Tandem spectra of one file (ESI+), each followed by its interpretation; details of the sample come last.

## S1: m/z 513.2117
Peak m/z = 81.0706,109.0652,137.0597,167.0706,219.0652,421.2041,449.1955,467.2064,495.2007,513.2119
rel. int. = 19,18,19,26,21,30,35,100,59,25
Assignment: The ion is C28H33O9+. Estimated probability 1.00. CE 27.5.
Fragment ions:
- m/z 81.0706 C6H9+
- m/z 109.0652 C7H9O+
- m/z 137.0597 C8H9O2+
- m/z 167.0706 C9H11O3+
- m/z 219.0652 C12H11O4+
- m/z 449.1955 C27H29O6+
- m/z 467.2064 C27H31O7+
- m/z 495.2007 C28H31O8+
- m/z 513.2119 C28H33O9+ precursor

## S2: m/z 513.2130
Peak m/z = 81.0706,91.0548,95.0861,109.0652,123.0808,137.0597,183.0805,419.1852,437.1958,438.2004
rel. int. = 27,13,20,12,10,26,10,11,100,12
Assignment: The ion is C28H33O9+. Estimated probability 0.93. CE 27.5.
Fragment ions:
- m/z 81.0706 C6H9+
- m/z 91.0548 C7H7+
- m/z 95.0861 C7H11+
- m/z 109.0652 C7H9O+
- m/z 123.0808 C8H11O+
- m/z 137.0597 C8H9O2+
- m/z 183.0805 C13H11O+
- m/z 419.1852 C26H27O5+
- m/z 437.1958 C26H29O6+

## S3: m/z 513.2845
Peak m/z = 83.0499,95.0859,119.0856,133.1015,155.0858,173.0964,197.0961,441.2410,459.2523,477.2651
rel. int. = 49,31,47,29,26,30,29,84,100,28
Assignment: Likely formula C30H40O7 ([M+H]+, ion C30H41O7+). Estimated probability 0.95. CE 27.5.
Fragment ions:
- m/z 83.0499 C5H7O+
- m/z 95.0859 C7H11+
- m/z 119.0856 C9H11+
- m/z 133.1015 C10H13+
- m/z 155.0858 C12H11+
- m/z 173.0964 C12H13O+
- m/z 197.0961 C14H13O+
- m/z 459.2523 C30H35O4+
- m/z 477.2651 C30H37O5+

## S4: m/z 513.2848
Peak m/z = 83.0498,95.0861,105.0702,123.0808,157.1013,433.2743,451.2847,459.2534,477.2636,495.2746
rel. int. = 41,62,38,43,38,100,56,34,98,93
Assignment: The ion is C30H41O7+. Estimated probability 0.99. CE 27.5.
Fragment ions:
- m/z 83.0498 C5H7O+
- m/z 95.0861 C7H11+
- m/z 105.0702 C8H9+
- m/z 123.0808 C8H11O+
- m/z 157.1013 C12H13+
- m/z 433.2743 C29H37O3+
- m/z 451.2847 C29H39O4+
- m/z 459.2534 C30H35O4+
- m/z 477.2636 C30H37O5+
- m/z 495.2746 C30H39O6+

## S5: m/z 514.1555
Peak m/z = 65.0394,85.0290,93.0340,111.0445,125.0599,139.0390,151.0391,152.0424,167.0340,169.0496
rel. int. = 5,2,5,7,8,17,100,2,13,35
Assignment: Likely formula C22H24O13 ([M+NH4]+, ion C22H28NO13+). Estimated probability 0.98. CE 27.5.
Structure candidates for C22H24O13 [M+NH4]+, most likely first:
- COc1cc(C(=O)Oc2cc(OC3OC(CO)C(O)C(O)C3O)cc(O)c2CC(=O)O)ccc1O 0.12
- other 0.88
Fragment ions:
- m/z 65.0394 C5H5+
- m/z 93.0340 C6H5O+
- m/z 111.0445 C6H7O2+
- m/z 125.0599 C7H9O2+
- m/z 139.0390 C7H7O3+
- m/z 151.0391 C8H7O3+
- m/z 167.0340 C8H7O4+
- m/z 169.0496 C8H9O4+

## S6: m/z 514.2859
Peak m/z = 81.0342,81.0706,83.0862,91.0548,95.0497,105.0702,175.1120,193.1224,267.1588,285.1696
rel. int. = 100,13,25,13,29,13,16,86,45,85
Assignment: Likely formula C22H40O12 ([M+NH4]+, ion C22H44NO12+). Estimated probability 0.95. CE 27.5.
Fragment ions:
- m/z 81.0342 C5H5O+
- m/z 81.0706 C6H9+
- m/z 83.0862 C6H11+
- m/z 91.0548 C7H7+
- m/z 95.0497 C6H7O+
- m/z 105.0702 C8H9+
- m/z 175.1120 C12H15O+
- m/z 193.1224 C12H17O2+
- m/z 267.1588 C15H23O4+

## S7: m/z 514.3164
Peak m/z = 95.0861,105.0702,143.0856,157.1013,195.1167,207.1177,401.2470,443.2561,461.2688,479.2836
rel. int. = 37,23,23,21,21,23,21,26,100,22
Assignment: Likely formula C30H40O6 ([M+NH4]+, ion C30H44NO6+). Estimated probability 0.96. CE 27.5.
Fragment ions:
- m/z 95.0861 C7H11+
- m/z 105.0702 C8H9+
- m/z 143.0856 C11H11+
- m/z 157.1013 C12H13+
- m/z 195.1167 C15H15+
- m/z 207.1177 C16H15+
- m/z 401.2470 C28H33O2+
- m/z 461.2688 C30H37O4+

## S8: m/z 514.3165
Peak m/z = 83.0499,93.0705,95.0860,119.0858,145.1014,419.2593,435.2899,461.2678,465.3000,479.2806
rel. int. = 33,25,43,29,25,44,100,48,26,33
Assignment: Likely formula C30H40O6 ([M+NH4]+, ion C30H44NO6+). Estimated probability 0.96. CE 27.5.
Fragment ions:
- m/z 83.0499 C5H7O+
- m/z 93.0705 C7H9+
- m/z 95.0860 C7H11+
- m/z 119.0858 C9H11+
- m/z 145.1014 C11H13+
- m/z 419.2593 C28H35O3+
- m/z 435.2899 C29H39O3+
- m/z 479.2806 C30H39O5+

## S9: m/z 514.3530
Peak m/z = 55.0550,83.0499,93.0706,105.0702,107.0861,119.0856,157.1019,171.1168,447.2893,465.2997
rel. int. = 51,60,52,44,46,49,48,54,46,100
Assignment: Likely formula C31H44O5 ([M+NH4]+, ion C31H48NO5+). Estimated probability 0.98. CE 27.5.
Fragment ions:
- m/z 55.0550 C4H7+
- m/z 83.0499 C5H7O+
- m/z 93.0706 C7H9+
- m/z 105.0702 C8H9+
- m/z 107.0861 C8H11+
- m/z 119.0856 C9H11+
- m/z 157.1019 C12H13+
- m/z 171.1168 C13H15+
- m/z 447.2893 C30H39O3+
- m/z 465.2997 C30H41O4+

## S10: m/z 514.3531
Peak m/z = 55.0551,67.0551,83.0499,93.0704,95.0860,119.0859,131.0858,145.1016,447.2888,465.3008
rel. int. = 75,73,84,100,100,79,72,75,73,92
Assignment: Likely formula C31H44O5 ([M+NH4]+, ion C31H48NO5+). Estimated probability 0.98. CE 27.5.
Fragment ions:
- m/z 55.0551 C4H7+
- m/z 67.0551 C5H7+
- m/z 83.0499 C5H7O+
- m/z 93.0704 C7H9+
- m/z 95.0860 C7H11+
- m/z 119.0859 C9H11+
- m/z 131.0858 C10H11+
- m/z 145.1016 C11H13+
- m/z 447.2888 C30H39O3+
- m/z 465.3008 C30H41O4+

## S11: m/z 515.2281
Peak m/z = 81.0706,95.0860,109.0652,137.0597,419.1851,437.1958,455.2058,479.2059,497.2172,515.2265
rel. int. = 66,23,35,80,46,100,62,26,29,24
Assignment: The ion is C28H35O9+. Estimated probability 0.99. CE 27.5.
Structure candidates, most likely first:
- CC1=CC(C2OC34C(=O)CC5(O)CC67OC(=O)CC6OC(C)(C)C7CCC5C35OC5CC4C2C)OC1=O as [M+H]+ 0.05
- CC1=CC(C2OC34C(=O)CC5(O)CC67OC(=O)CC6OC(C)(C)C7CC(O)C5C3=CCC4C2C)OC1=O as [M+H]+ (in silico) 0.04
- Kadcoccilactone J, CC1=CC(C2OC34C(O)CC5(O)CC67OC(=O)CC6OC(C)(C)C7CC(O)C5C35OC5CC4C2C)OC1=O as [M+H-H2O]+ 0.03
- other 0.88
Fragment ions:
- m/z 81.0706 C6H9+
- m/z 95.0860 C7H11+
- m/z 109.0652 C7H9O+
- m/z 137.0597 C8H9O2+
- m/z 419.1851 C26H27O5+
- m/z 437.1958 C26H29O6+
- m/z 455.2058 C26H31O7+
- m/z 479.2059 C28H31O7+
- m/z 497.2172 C28H33O8+
- m/z 515.2265 C28H35O9+ precursor

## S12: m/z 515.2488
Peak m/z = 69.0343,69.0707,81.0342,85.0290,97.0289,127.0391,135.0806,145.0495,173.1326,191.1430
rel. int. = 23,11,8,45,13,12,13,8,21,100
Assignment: The ion is C25H39O11+. Estimated probability 1.00. CE 27.5.
Fragment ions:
- m/z 69.0343 C4H5O+
- m/z 69.0707 C5H9+
- m/z 81.0342 C5H5O+
- m/z 85.0290 C4H5O2+
- m/z 97.0289 C5H5O2+
- m/z 127.0391 C6H7O3+
- m/z 135.0806 C9H11O+
- m/z 145.0495 C6H9O4+
- m/z 173.1326 C13H17+
- m/z 191.1430 C13H19O+

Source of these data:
Organism listed for the study: Schisandra chinensis
MS platform: Q Exactive
Study: Reference metabolome of Schisandra chinensis, several tissues, redundant spectra removed
